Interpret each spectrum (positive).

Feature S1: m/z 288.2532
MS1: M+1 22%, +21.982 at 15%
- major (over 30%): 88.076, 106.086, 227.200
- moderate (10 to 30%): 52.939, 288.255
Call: Lauryl diethanolamide, CCCCCCCCCCCC(=O)N(CCO)CCO or a close isomer (C16H33NO3, [M+H]+). Class: Fatty Acyls. Elutes at 931 s. CE 30.
Ranked candidates for C16H33NO3 [M+H]+: 16% Lauryl diethanolamide, CCCCCCCCCCCC(=O)N(CCO)CCO; 84% none of these
Peaks: 288.255 C16H34NO3+ precursor; 227.200 C14H27O2+; 106.086 C4H12NO2+; 88.076 C4H10NO+

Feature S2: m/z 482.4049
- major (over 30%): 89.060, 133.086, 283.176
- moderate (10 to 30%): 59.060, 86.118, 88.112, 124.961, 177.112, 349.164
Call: Ion C25H56NO7+, likely [M+NH4]+ of C25H52O7; structure open. Class: Organooxygen compounds. Elutes at 931 s. CE 30.
Ranked candidates for C25H52O7 [M+NH4]+: 28% CCCCCCCCCCCCCOCCOCCOCCOCCOCCOCCO; 6% CCCCCCCCCCCC(C)OCCOCCOCCOCCOCCOCCO (in silico); 66% none of these
Peaks: 283.176 C12H27O7+

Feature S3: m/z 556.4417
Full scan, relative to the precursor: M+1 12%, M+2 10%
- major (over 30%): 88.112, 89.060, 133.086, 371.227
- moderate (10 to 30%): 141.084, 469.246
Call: Composition C28H62NO9+; not identified further. Elutes at 932 s. CE 30.
Peaks: 371.227 C16H35O9+; 133.086 C6H13O3+; 89.060 C4H9O2+

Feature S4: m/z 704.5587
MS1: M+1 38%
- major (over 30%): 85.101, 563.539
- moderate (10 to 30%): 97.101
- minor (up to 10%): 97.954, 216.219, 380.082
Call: Composition C39H79NO7P+; not identified further. Class: Glycerophospholipids. Elutes at 932 s. CE 30.
Peaks: 563.539 C37H71O3+; 97.101 C7H13+; 85.101 C6H13+

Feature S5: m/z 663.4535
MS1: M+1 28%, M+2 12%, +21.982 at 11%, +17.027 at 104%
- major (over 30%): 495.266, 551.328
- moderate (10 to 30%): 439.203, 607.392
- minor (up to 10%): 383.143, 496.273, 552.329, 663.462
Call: Tris(2,4-di-tert-butylphenyl)phosphate, C42H63O4P, [M+H]+, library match (level 2). SMILES CC(C)(C)c1ccc(OP(=O)(Oc2ccc(C(C)(C)C)cc2C(C)(C)C)Oc2ccc(C(C)(C)C)cc2C(C)(C)C)c(C(C)(C)C)c1. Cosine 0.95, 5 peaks. Elutes at 932 s. CE 30.
Peaks: 551.328 C34H48O4P+; 495.266 C30H40O4P+; 439.203 C26H32O4P+

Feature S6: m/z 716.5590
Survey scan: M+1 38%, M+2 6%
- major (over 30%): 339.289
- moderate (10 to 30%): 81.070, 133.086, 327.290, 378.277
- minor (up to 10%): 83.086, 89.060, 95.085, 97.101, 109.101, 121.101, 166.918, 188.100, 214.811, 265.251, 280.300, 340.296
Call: Composition C40H79NO7P+; not identified further. Class: Glycerophospholipids. Elutes at 933 s. CE 30.
Peaks: 378.277 C19H41NO4P+; 339.289 C21H39O3+; 280.300 C19H38N+; 121.101 C9H13+; 109.101 C8H13+; 97.101 C7H13+; 95.085 C7H11+; 83.086 C6H11+; 81.070 C6H9+

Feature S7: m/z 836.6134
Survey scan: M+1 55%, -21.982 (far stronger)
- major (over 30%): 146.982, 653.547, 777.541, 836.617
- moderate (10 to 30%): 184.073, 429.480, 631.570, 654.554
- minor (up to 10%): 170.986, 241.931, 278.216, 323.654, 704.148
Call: [M+Na]+ of PC 38:2, C46H88NO8P. Another ion of the same compound would help confirm this. Elutes at 933 s. CE 30.
Peaks: 836.617 C46H88NNaO8P+ precursor; 777.541 C43H79NaO8P+; 146.982 C2H5NaO4P+

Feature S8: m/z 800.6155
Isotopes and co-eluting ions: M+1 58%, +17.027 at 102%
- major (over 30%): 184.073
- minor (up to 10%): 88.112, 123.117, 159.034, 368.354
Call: Composition C45H87NO8P+; not identified further. Class: Glycerophospholipids. Elutes at 933 s. CE 30.
Peaks: 184.073 C5H15NO4P+; 123.117 C9H15+; 88.112 C5H14N+

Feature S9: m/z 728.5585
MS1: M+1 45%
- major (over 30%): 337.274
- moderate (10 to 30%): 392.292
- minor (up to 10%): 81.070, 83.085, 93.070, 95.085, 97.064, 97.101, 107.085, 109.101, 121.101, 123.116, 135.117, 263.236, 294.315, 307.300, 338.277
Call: Composition C41H79NO7P+; not identified further. Class: Glycerophospholipids. Elutes at 934 s. CE 30.
Peaks: 392.292 C20H43NO4P+; 337.274 C21H37O3+; 307.300 C21H39O+; 294.315 C20H40N+; 109.101 C8H13+; 95.085 C7H11+; 81.070 C6H9+

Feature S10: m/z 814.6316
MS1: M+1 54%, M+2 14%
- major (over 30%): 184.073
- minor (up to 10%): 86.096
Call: Ion C46H89NO8P+, likely [M+H]+ of C46H88NO8P; structure open. Class: Glycerophospholipids. Elutes at 934 s. CE 30.
Peaks: 184.073 C5H15NO4P+

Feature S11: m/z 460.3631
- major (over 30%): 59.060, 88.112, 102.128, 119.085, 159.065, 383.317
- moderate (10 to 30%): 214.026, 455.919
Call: Composition C25H50NO6+; not identified further. Elutes at 934 s. CE 30.
Peaks: 159.065 C7H11O4+; 119.085 C9H11+

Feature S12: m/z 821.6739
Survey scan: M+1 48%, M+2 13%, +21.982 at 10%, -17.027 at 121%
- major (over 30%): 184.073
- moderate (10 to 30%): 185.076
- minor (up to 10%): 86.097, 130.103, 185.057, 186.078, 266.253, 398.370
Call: Composition C45H94N2O8P+; not identified further. Elutes at 934 s. CE 30.
Peaks: 184.073 C5H15NO4P+; 86.097 C5H12N+

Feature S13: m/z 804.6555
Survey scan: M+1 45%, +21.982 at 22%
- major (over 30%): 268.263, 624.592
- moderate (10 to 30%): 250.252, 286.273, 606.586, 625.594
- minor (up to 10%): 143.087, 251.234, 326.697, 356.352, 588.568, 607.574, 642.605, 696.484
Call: [M+H]+ of HexCer 39:0;O4, C45H89NO10. Elutes at 935 s. CE 30.
Peaks: 624.592 C39H78NO4+; 356.352 C22H46NO2+; 286.273 C17H36NO2+; 268.263 C17H34NO+; 250.252 C17H32N+

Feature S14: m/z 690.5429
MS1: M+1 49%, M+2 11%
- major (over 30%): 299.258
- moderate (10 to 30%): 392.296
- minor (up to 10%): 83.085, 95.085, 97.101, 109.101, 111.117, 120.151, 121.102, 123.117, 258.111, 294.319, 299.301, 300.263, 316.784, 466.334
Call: Composition C38H77NO7P+; not identified further. Elutes at 935 s. CE 30.
Peaks: 299.258 C18H35O3+; 123.117 C9H15+; 95.085 C7H11+; 83.085 C6H11+

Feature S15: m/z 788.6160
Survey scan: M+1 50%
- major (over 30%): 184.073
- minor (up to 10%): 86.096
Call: Ion C44H87NO8P+, likely [M+H]+ of C44H86NO8P; structure open. Class: Glycerophospholipids. Elutes at 935 s. CE 30.
Peaks: 184.073 C5H15NO4P+

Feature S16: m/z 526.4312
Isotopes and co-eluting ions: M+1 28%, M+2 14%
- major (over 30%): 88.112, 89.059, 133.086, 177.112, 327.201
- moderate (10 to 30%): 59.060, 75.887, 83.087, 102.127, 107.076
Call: Composition C27H60NO8+; not identified further. Class: Organooxygen compounds. Elutes at 936 s. CE 30.
Peaks: 327.201 C14H31O8+

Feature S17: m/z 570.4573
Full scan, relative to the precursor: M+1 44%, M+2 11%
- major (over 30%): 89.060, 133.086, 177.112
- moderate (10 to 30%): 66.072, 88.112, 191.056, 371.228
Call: Composition C29H64NO9+; not identified further. Class: Organooxygen compounds. Elutes at 936 s. CE 30.
Peaks: 191.056 C7H11O6+; 177.112 C8H17O4+; 133.086 C6H13O3+; 89.060 C4H9O2+

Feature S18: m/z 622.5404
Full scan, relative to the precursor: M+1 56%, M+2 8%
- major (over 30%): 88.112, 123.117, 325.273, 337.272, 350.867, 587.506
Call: Composition C38H72NO5+; not identified further. Class: Glycerolipids. Elutes at 936 s. CE 30.
Peaks: 325.273 C20H37O3+; 123.117 C9H15+

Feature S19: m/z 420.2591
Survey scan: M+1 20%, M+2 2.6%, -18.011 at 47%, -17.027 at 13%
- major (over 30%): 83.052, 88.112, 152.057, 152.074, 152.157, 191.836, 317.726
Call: No confident match or formula. Elutes at 937 s. CE 30.

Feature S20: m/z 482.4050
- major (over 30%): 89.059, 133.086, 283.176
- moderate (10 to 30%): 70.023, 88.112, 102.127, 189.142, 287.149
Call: Composition C25H56NO7+; not identified further. Class: Organooxygen compounds. Elutes at 937 s. CE 30.

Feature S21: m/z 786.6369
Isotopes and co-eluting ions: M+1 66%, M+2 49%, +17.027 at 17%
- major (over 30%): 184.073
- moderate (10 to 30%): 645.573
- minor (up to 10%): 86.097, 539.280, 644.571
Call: Composition C45H89NO7P+; not identified further. Class: Glycerophospholipids. Elutes at 937 s. CE 30.
Peaks: 644.571 C38H79NO4P+; 184.073 C5H15NO4P+; 86.097 C5H12N+

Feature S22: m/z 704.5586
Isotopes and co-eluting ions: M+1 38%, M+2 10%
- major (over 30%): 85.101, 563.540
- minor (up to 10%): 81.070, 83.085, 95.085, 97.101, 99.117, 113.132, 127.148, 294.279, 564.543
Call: Composition C39H79NO7P+; not identified further. Class: Glycerophospholipids. Elutes at 938 s. CE 30.
Peaks: 563.540 C37H71O3+; 294.279 C19H36NO+; 99.117 C7H15+; 85.101 C6H13+

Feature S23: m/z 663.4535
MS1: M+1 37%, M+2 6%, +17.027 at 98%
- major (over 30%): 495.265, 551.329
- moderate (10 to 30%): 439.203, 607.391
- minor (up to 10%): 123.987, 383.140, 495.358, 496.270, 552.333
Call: Putatively Tris(2,4-di-tert-butylphenyl)phosphate (C42H63O4P, [M+H]+): CC(C)(C)c1ccc(OP(=O)(Oc2ccc(C(C)(C)C)cc2C(C)(C)C)Oc2ccc(C(C)(C)C)cc2C(C)(C)C)c(C(C)(C)C)c1. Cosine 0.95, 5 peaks. Elutes at 938 s. CE 30.
Peaks: 607.391 C38H56O4P+; 551.329 C34H48O4P+; 495.265 C30H40O4P+; 439.203 C26H32O4P+; 383.140 C22H24O4P+

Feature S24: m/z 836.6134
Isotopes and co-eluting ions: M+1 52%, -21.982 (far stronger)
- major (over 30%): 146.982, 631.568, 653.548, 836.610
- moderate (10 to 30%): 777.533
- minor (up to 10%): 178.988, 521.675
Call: [M+Na]+ of PC 38:2, C46H88NO8P. Another ion of the same compound would help confirm this. Elutes at 939 s. CE 30.
Peaks: 836.610 C46H88NNaO8P+ precursor; 631.568 C44H73NO+•; 146.982 C2H5NaO4P+

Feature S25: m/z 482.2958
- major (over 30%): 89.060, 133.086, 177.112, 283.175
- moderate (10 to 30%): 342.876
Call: Composition C22H44NO10+; not identified further. Elutes at 939 s. CE 30.
Peaks: 283.175 C12H27O7+; 177.112 C8H17O4+; 133.086 C6H13O3+; 89.060 C4H9O2+

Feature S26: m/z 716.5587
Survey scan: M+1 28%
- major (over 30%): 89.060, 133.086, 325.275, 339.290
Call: Composition C40H79NO7P+; not identified further. Class: Glycerophospholipids. Elutes at 939 s. CE 30.
Peaks: 339.290 C21H39O3+

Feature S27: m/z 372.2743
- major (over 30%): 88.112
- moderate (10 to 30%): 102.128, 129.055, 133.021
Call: Composition C20H38NO5+; not identified further. Elutes at 939 s. CE 30.
Peaks: 129.055 C6H9O3+; 102.128 C6H16N+; 88.112 C5H14N+

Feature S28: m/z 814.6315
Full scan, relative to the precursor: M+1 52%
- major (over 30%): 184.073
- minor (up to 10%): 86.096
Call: Ion C46H89NO8P+, likely [M+H]+ of C46H88NO8P; structure open. Class: Glycerophospholipids. Elutes at 940 s. CE 30.
Peaks: 184.073 C5H15NO4P+

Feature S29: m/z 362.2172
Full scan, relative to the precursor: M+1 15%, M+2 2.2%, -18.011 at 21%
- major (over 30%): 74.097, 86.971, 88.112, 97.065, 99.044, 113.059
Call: Best ion formula, uncertain: C17H32NO7+. Elutes at 940 s. CE 30.
Peaks: 113.059 C6H9O2+; 99.044 C5H7O2+; 97.065 C6H9O+

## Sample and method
Species: Caenorhabditis elegans
Instrument: Thermo Orbitrap ID-X Tribrid
Genotype: osm-8(dr170) mutant
Method: positive mode lipidomics, C18
Medium: NGM plates with OP50, 51 mM NaCl
Time: day 1 adult
Material: whole worms (day 1 adults)
Sample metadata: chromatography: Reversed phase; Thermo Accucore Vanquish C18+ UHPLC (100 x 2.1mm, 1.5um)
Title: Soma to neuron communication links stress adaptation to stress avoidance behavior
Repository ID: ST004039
